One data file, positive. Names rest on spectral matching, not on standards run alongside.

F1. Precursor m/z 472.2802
strong (>30%): 206.1176 [C12H16NO2+] 72.0810 [C4H10N+] 472.2802 [C26H38N3O5+ precursor] 236.1279 [C13H18NO3+]
medium (5-30%): 205.1336 [C12H17N2O+] 235.1439 [C13H19N2O2+] 137.0599 [C8H9O2+] 207.1210 107.0491 [C7H7O+] 237.1314 276.2067 [C16H26N3O+] 455.2532 [C26H35N2O5+ (loss of NH3)] 112.1121 [C7H14N+] 277.1907 [C16H25N2O2+] 250.1435 [C14H20NO3+] 307.2014 [C17H27N2O3+] 306.2173 [C17H28N3O2+] 294.2174 [C16H28N3O2+]
Which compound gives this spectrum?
C26H38N3O5+; most likely C26H37N3O5 as [M+H]+. No structure assigned. Likely class: Phenols. RT 2.7 min.
Ranked candidates for C26H37N3O5 [M+H]+: 0.12 COc1cc(CCC(=O)NCCCN(CCCCN)C(=O)CCc2ccc(O)cc2)ccc1O (in silico); 0.05 COc1cc(CCC(=O)N(CCCCN)CCCNC(=O)CCc2ccc(O)cc2)ccc1O (in silico); 0.83 something else

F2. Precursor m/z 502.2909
strong (>30%): 236.1280 [C13H18NO3+] 72.0810 [C4H10N+] 502.2911 [C27H40N3O6+ precursor]
medium (5-30%): 137.0600 [C8H9O2+] 235.1436 [C13H19N2O2+] 250.1439 [C14H20NO3+] 237.1320 306.2176 [C17H28N3O2+] 307.2019 [C17H27N2O3+] 324.2281 [C17H30N3O3+]
weak (<5%): 141.0550 [C7H9O3+]
Annotation?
C27H40N3O6+; most likely C27H39N3O6 as [M+H]+. No structure assigned. Likely class: Phenols. RT 2.7 min.
Ranked candidates for C27H39N3O6 [M+H]+: 0.16 COc1cc(CCC(=O)NCCCCNCCCNC(=O)CCc2ccc(O)c(OC)c2)ccc1O (in silico); 0.03 COc1ccc(CCC(=O)NCCCCNCCCNC(=O)CCc2ccc(OC)c(O)c2)cc1O (in silico); 0.81 something else

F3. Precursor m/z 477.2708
strong (>30%): 187.1443 [C9H19N2O2+] 116.0706 [C5H10NO2+] 120.0809 [C8H10N+] 263.1389 [C14H19N2O3+] 215.1389 [C10H19N2O3+]
medium (5-30%): 86.0965 [C5H12N+] 70.0653 [C4H8N+] 264.1422 72.0810 [C4H10N+] 236.1283 [C13H18NO3+] 101.0709 [C4H9N2O+] 250.1433 [C14H20NO3+] 121.0843
weak (<5%): 142.1227 [C8H16NO+]
Identity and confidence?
C24H37N4O6+; most likely C24H36N4O6 as [M+H]+. No structure assigned. Likely class: Polypeptides. RT 2.9 min.
Ranked candidates for C24H36N4O6 [M+H]+: 0.19 CCC(C)C(NC(=O)C(N)C(C)O)C(=O)NC(Cc1ccccc1)C(=O)N1CCCC1C(=O)O (in silico); 0.03 CC(C)CC(NC(=O)C(N)C(C)O)C(=O)NC(Cc1ccccc1)C(=O)N1CCCC1C(=O)O (in silico); 0.78 something else

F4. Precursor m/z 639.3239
strong (>30%): 116.0707 [C5H10NO2+] 263.1388 [C14H19N2O3+] 295.1647 [C15H23N2O4+] 120.0809 [C8H10N+] 265.1542 [C14H21N2O3+] 323.1599 [C16H23N2O5+]
medium (5-30%): 313.1758 [C15H25N2O5+] 331.1861 [C15H27N2O6+] 86.0965 [C5H12N+] 221.1284 [C12H17N2O2+] 251.1389 [C13H19N2O3+] 187.1443 [C9H19N2O2+] 293.1493 [C15H21N2O4+] 200.0922 [C9H14NO4+] 218.1022 [C9H16NO5+] 91.8894 279.1339 [C14H19N2O4+] 341.1703 [C16H25N2O6+]
Which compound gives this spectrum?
C30H47N4O11+; most likely C30H46N4O11 as [M+H]+. No structure assigned. Likely class: Carboxylic acids and derivatives. RT 2.8 min.
Ranked candidates for C30H46N4O11 [M+H]+: 0.18 CC(C)CC(NC(=O)C(NCC(=O)C(O)C(O)C(O)CO)C(C)O)C(=O)NC(Cc1ccccc1)C(=O)N1CCCC1C(=O)O (in silico); 0.82 something else

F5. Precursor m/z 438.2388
strong (>30%): 147.0442 [C9H7O2+] 204.1020 [C12H14NO2+] 292.2015 [C16H26N3O2+] 72.0810 [C4H10N+]
medium (5-30%): 438.2378 [C25H32N3O4+ precursor] 275.1754 [C16H23N2O2+] 293.2054 221.1282 [C12H17N2O2+] 203.1182 [C12H15N2O+] 249.1122 148.0476 70.0655 256.0612 205.1061
weak (<5%): 204.1221 167.0692 136.0759 211.1441
Identity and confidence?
Formula C25H31N3O4, ion [M+H]+. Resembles Dicoumaroyl Spermidine (O=C(C=Cc1ccc(O)cc1)NCCCCNCCCNC(=O)C=Cc1ccc(O)cc1) but not peak for peak; possibly an isomer. RT 2.8 min.

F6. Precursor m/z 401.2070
strong (>30%): 72.0810 [C4H10N+] 220.1332 [C13H18NO2+] 236.1281 [C13H18NO3+] 401.2070 [C22H29N2O5+ precursor] 237.1596 [C13H21N2O2+] 253.1546 [C13H21N2O3+] 107.0492 [C7H7O+] 190.0865 [C11H12NO2+]
medium (5-30%): 123.0442 [C7H7O2+] 165.0548 [C9H9O3+] 221.1368 237.1319 149.0599 [C9H9O2+] 224.1281 [C12H18NO3+] 212.1283 [C11H18NO3+] 254.1582 238.1632 110.0965 [C7H12N+]
Which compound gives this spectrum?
Ion formula C22H29N2O5+; adduct and structure open. RT 2.8 min.

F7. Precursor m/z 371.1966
strong (>30%): 371.1963 [C21H27N2O4+ precursor] 160.0756 [C10H10NO+]
medium (5-30%): 212.1284 [C11H18NO3+] 224.1280 [C12H18NO3+] 190.0865 [C11H12NO2+] 110.0964 [C7H12N+] 158.1177 [C8H16NO2+] 214.1073 [C10H16NO4+] 101.0597 [C5H9O2+]
weak (<5%): 161.0788 90.9766 186.0921 [C12H12NO+] 123.1170 [C9H15+] 84.0807 [C5H10N+] 184.1332 [C10H18NO2+] 91.8876 196.1333 [C11H18NO2+] 56.0499 [C3H6N+]
Best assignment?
C21H27N2O4+; most likely C21H26N2O4 as [M+H]+. No structure assigned. RT 2.8 min.
Ranked candidates for C21H26N2O4 [M+H]+: 0.10 CCC1CN2CCc3c([nH]c4cccc(O)c34)C2CC1C(=COC)C(=O)O (in silico); 0.04 COC(=O)C1C(O)CCC2CN3CCc4c([nH]c5ccc(O)cc45)C3CC21; 0.86 something else

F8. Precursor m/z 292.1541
strong (>30%): 123.0441 [C7H7O2+] 102.0913 [C5H12NO+] 292.1545 [C16H22NO4+ precursor] 189.0548 [C11H9O3+] 84.0808 [C5H10N+]
medium (5-30%): 191.0708 [C11H11O3+] 190.0582 147.0442 [C9H7O2+] 101.0598 [C5H9O2+] 274.1432 [C16H20NO3+ (loss of H2O)] 204.1017 [C12H14NO2+ (loss of C4H8O2)] 72.0809 [C4H10N+] 149.0595 [C9H9O2+] 274.1069 99.0441 [C5H7O2+] 80.0498 [C5H6N+] 97.0648 [C6H9O+] 163.0202
Which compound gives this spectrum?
Ion formula C16H22NO4+; adduct and structure open. RT 2.8 min.

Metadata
Organism or sample type: Homo sapiens
Mass spectrometer: Q Exactive
Preparation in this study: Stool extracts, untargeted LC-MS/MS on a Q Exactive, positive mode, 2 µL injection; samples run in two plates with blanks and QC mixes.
Material: stool
Clinical group: schizophrenia
Method: positive mode, Q Exactive
Dataset: Schizophrenia and aging study
Keywords: Metabolomics, Stool, LC/MS
MassIVE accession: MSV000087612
